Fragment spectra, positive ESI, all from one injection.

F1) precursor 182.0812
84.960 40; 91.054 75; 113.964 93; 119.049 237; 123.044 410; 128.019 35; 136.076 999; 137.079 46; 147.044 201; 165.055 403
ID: Peaks explained: 165.055 C9H9O3+, 147.044 C9H7O2+, 136.076 C8H10NO+, 123.044 C7H7O2+, 119.049 C8H7O+, 91.054 C7H7+. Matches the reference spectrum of Tyrosine. Formula C9H11NO3, ion [M+H]+, structure NC(Cc1ccc(O)cc1)C(=O)O. Compound class: Organic acids and derivatives > Carboxylic acids and derivatives. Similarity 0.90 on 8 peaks. Retention time: 20 s.

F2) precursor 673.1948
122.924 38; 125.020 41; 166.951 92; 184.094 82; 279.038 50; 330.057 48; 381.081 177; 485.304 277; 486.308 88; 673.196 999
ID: Not annotated. Retention time: 18 s.

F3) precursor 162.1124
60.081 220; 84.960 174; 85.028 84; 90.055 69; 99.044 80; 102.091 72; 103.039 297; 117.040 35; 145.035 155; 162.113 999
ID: Ion formula C7H16NO3+; adduct and structure open. Retention time: 19 s.

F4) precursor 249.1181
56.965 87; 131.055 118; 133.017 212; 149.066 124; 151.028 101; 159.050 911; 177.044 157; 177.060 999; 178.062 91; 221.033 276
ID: Unknown. Retention time: 23 s.

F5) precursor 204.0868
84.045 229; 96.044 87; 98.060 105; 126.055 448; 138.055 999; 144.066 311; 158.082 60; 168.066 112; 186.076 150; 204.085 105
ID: Fragment formulas: 144.066 C6H10NO3+, 138.055 C7H8NO2+, 126.055 C6H8NO2+, 84.045 C4H6NO+. Putatively N-acetylglucosamine (C8H15NO6, [M+H-H2O]+): CC(=O)NC1C(O)OC(CO)C(O)C1O Ambiguous: N-Acetyl-D-Mannosamine (CC(=O)NC(C=O)C(O)C(O)C(O)CO) fits too. Class: Organic oxygen compounds > Organooxygen compounds. Retention time: 15 s.

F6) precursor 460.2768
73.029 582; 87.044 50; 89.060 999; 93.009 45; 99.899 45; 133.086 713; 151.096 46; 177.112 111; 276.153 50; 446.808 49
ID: Peaks explained: 177.112 C8H17O4+, 151.096 C6H15O4+, 89.060 C4H9O2+, 87.044 C4H7O2+, 73.029 C3H5O2+. C19H42NO11+; most likely C19H38O11 as [M+NH4]+. No structure assigned. Likely class: Carboxylic acids and derivatives. Retention time: 13 s.
Chance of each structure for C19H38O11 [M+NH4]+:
- 0.21 O=COCCOCCOCCOCCOCCOCCOCCOCCOCCO (in silico)
- 0.79 something else

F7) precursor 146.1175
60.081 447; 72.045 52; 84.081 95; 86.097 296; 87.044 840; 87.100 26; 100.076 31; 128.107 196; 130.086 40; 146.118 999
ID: Ion formula C7H16NO2+; adduct and structure open. Retention time: 15 s.

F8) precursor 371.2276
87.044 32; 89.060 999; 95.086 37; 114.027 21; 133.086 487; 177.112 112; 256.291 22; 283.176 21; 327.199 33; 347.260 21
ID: Octaethylene glycol, OCCOCCOCCOCCOCCOCCOCCOCCO; C16H34O9, [M+H]+. No standard was run. Likely class: Organooxygen compounds. Retention time: 14 s.
Chance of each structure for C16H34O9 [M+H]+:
- 0.92 Octaethylene glycol, OCCOCCOCCOCCOCCOCCOCCOCCO
- 0.08 something else

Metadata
Source: Homo sapiens
MS platform: Q Exactive
Study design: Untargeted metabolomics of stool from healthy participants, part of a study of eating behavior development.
Extract: ethanol-water (9:1)
Method: C18 RP-UHPLC, Q Exactive, positive mode
Clinical group: healthy
Material: stool
Title: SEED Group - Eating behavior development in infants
Keywords: Metabolomics
